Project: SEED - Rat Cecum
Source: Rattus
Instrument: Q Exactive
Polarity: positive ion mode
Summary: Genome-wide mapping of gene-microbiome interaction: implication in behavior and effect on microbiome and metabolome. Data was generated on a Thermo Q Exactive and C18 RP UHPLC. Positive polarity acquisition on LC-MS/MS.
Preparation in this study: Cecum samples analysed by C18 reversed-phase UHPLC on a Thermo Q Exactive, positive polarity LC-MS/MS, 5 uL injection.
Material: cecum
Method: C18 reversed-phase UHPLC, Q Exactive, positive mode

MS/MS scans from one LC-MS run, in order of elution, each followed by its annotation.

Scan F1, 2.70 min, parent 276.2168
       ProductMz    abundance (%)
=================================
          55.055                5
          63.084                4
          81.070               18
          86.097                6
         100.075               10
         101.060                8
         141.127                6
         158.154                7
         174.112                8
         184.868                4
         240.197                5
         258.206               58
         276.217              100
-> C14H30NO4+; most likely C14H29NO4 as [M+H]+. No structure assigned.
Fragment ions: 55.055 C4H7+; 81.070 C6H9+ loss of C8H21NO4; 86.097 C5H12N+ loss of C9H18O4; 100.075 C5H10NO+ loss of C9H20O3; 101.060 C5H9O2+ loss of C9H21NO2; 141.127 C9H17O+ loss of C5H13NO3; 158.154 C9H20NO+ loss of C5H10O3; 174.112 C8H16NO3+ loss of C6H14O; 258.206 C14H28NO3+ loss of H2O; 276.217 C14H30NO4+ (precursor)

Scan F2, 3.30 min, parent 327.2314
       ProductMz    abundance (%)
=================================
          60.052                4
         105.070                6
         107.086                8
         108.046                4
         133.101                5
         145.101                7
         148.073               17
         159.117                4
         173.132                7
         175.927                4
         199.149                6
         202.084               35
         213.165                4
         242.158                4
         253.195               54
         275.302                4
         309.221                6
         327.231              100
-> Ion formula C22H31O2+; adduct and structure open.
Fragment ions: 105.070 C8H9+; 107.086 C8H11+; 133.101 C10H13+ loss of C12H18O2; 145.101 C11H13+ loss of C11H18O2; 159.117 C12H15+ loss of C10H16O2; 173.132 C13H17+ loss of C9H14O2; 199.149 C15H19+ loss of C7H12O2; 253.195 C19H25+ loss of C3H6O2; 309.221 C22H29O+ loss of H2O; 327.231 C22H31O2+ (precursor)

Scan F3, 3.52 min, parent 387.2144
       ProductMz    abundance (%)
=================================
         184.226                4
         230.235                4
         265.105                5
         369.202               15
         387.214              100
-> Ion formula C21H32NaO5+; adduct and structure open.
Fragment ions: 265.105 C12H18NaO5+ loss of C9H14; 369.202 C21H30NaO4+ loss of H2O; 387.214 C21H32NaO5+ (precursor)

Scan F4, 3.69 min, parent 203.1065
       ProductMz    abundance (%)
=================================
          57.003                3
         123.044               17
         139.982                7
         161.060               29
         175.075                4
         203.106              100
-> Ion formula C13H15O2+; adduct and structure open.
Fragment ions: 123.044 C7H7O2+ loss of C6H8; 161.060 C10H9O2+ loss of C3H6; 175.075 C11H11O2+ loss of C2H4; 203.106 C13H15O2+ (precursor)

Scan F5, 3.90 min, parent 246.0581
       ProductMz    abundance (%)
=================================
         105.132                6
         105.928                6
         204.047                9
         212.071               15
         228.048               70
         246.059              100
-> C13H12NO2S+; most likely C13H11NO2S as [M+H]+. No structure assigned.
Fragment ions: 204.047 C11H10NOS+ loss of C2H2O; 212.071 C13H10NO2+ loss of H2S; 228.048 C13H10NOS+ loss of H2O; 246.059 C13H12NO2S+ (precursor)

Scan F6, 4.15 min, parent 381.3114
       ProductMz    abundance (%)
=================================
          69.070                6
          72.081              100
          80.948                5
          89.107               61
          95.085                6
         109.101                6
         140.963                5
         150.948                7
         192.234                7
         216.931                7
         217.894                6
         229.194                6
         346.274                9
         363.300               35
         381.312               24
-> C22H41N2O3+; most likely C22H40N2O3 as [M+H]+. No structure assigned.
Fragment ions: 69.070 C5H9+; 72.081 C4H10N+; 89.107 C4H13N2+; 95.085 C7H11+; 109.101 C8H13+; 346.274 C22H36NO2+ loss of H2O + NH3; 363.300 C22H39N2O2+ loss of H2O; 381.312 C22H41N2O3+ (precursor)
Ranked candidates for C22H40N2O3 [M+H]+: CCCCCC(O)C=CC1CCC(=O)C1CCCCC(=O)NCCCCN (in silico): 11%; none of these: 89%

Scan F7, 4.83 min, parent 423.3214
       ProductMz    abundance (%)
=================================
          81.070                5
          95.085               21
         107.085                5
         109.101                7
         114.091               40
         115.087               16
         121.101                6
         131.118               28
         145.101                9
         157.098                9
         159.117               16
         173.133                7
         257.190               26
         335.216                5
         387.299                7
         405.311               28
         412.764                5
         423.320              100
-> C24H43N2O4+; most likely C24H42N2O4 as [M+H]+. No structure assigned.
Fragment ions: 81.070 C6H9+; 95.085 C7H11+; 107.085 C8H11+; 109.101 C8H13+; 114.091 C6H12NO+; 115.087 C5H11N2O+; 121.101 C9H13+; 131.118 C6H15N2O+; 145.101 C11H13+; 157.098 C7H13N2O2+; 159.117 C12H15+; 173.133 C13H17+; 387.299 C24H39N2O2+ loss of 2 H2O; 405.311 C24H41N2O3+ loss of H2O; 423.320 C24H43N2O4+ (precursor)

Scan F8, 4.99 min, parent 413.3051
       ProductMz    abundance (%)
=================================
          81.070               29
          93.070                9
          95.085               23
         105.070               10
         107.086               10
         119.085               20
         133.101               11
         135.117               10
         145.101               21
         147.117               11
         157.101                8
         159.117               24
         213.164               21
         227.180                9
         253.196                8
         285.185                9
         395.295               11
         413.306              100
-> Ion formula C27H41O3+; adduct and structure open.
Fragment ions: 81.070 C6H9+; 93.070 C7H9+; 95.085 C7H11+; 105.070 C8H9+; 107.086 C8H11+; 119.085 C9H11+; 133.101 C10H13+; 135.117 C10H15+; 145.101 C11H13+; 147.117 C11H15+; 157.101 C12H13+; 159.117 C12H15+; 213.164 C16H21+; 227.180 C17H23+ loss of C10H18O3; 253.196 C19H25+ loss of C8H16O3; 285.185 C19H25O2+ loss of C8H16O; 395.295 C27H39O2+ loss of H2O; 413.306 C27H41O3+ (precursor)

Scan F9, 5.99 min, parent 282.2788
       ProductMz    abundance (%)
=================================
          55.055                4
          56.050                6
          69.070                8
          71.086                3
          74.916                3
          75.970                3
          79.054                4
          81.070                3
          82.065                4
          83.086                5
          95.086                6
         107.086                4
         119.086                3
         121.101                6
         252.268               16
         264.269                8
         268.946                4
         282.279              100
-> Ion formula C18H36NO+; adduct and structure open.
Fragment ions: 55.055 C4H7+; 56.050 C3H6N+; 69.070 C5H9+; 71.086 C5H11+; 79.054 C6H7+; 81.070 C6H9+; 82.065 C5H8N+; 83.086 C6H11+ loss of C12H25NO; 95.086 C7H11+ loss of C11H25NO; 107.086 C8H11+ loss of C10H25NO; 119.086 C9H11+ loss of C9H25NO; 121.101 C9H13+ loss of C9H23NO; 252.268 C17H34N+ loss of CH2O; 264.269 C18H34N+ loss of H2O; 282.279 C18H36NO+ (precursor)

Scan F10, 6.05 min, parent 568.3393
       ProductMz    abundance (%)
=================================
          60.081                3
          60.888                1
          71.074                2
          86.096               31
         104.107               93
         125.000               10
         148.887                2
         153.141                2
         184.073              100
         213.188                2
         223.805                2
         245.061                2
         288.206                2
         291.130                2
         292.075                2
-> Fragments are those of a lysophosphatidylcholine. Mass fits LPC 22:6, C30H50NO7P, as [M+H]+.
Fragment ions: 86.096 C5H12N+; 104.107 C5H14NO+; 125.000 C2H6O4P+; 184.073 C5H15NO4P+

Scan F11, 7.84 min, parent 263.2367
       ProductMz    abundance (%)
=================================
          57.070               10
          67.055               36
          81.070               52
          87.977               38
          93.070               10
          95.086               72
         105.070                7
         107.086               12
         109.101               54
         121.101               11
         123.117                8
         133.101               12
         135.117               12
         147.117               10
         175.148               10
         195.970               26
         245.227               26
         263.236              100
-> Ion formula C18H31O+; adduct and structure open.
Fragment ions: 57.070 C4H9+; 67.055 C5H7+ loss of C13H24O; 81.070 C6H9+ loss of C12H22O; 93.070 C7H9+ loss of C11H22O; 95.086 C7H11+ loss of C11H20O; 105.070 C8H9+ loss of C10H22O; 107.086 C8H11+ loss of C10H20O; 109.101 C8H13+ loss of C10H18O; 121.101 C9H13+ loss of C9H18O; 123.117 C9H15+ loss of C9H16O; 133.101 C10H13+ loss of C8H18O; 135.117 C10H15+ loss of C8H16O; 147.117 C11H15+ loss of C7H16O; 175.148 C13H19+ loss of C5H12O; 245.227 C18H29+ loss of H2O; 263.236 C18H31O+ (precursor)
Ranked candidates for C18H30O [M+H]+: 2,4,6-Tri-tert-butylphenol, CC(C)(C)c1cc(C(C)(C)C)c(O)c(C(C)(C)C)c1: 23%; tetracyclo[9.7.0.02,8.012,16]octadecan-5-ol, OC1CCC2CCC3C4CCCC4CCC3C2CC1: 11%; CC12CCC(O)CC1CCC1C3CCCC3CCC12: 10%; CC12CCCC1C1CCC3(O)CCCCC3C1CC2: 8%; none of these: 48%

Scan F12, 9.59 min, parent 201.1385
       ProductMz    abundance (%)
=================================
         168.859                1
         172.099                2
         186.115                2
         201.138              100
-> C13H17N2+; most likely C13H16N2 as [M+H]+. No structure assigned.
Fragment ions: 172.099 C11H12N2+•; 186.115 C12H14N2+•; 201.138 C13H17N2+ (precursor)

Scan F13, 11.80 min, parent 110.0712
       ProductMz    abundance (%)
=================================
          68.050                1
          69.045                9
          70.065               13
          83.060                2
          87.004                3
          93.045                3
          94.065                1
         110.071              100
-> Ion formula C5H8N3+; adduct and structure open.
Fragment ions: 68.050 C4H6N+ loss of CH2N2; 69.045 C3H5N2+ loss of C2H3N; 70.065 C4H8N+ loss of CN2; 83.060 C4H7N2+ loss of HCN; 93.045 C5H5N2+ loss of NH3; 110.071 C5H8N3+ (precursor)
